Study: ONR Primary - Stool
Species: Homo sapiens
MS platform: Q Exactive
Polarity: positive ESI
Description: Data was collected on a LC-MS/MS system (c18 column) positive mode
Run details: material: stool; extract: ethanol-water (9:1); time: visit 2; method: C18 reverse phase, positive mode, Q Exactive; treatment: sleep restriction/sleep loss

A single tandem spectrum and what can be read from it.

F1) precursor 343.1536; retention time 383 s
Abundant (>33%): m/z 57.070 [C4H9+]	69.070 [C5H9+]	81.070 [C6H9+]	95.086 [C7H11+]	109.101 [C8H13+]	127.112 [C8H15O+]	143.071 [C7H11O3+]
Less abundant (8-33%): m/z 55.055 [C4H7+]	71.086 [C5H11+]	79.055 [C6H7+]	83.086 [C6H11+]	93.070 [C7H9+]	97.065 [C6H9O+]	97.101 [C7H13+]	107.086 [C8H11+]	121.101 [C9H13+]	125.096 [C8H13O+]	161.081 [C7H13O4+]
Result: Ion formula C20H23O5+; adduct and structure open. Estimated probability 0.97.
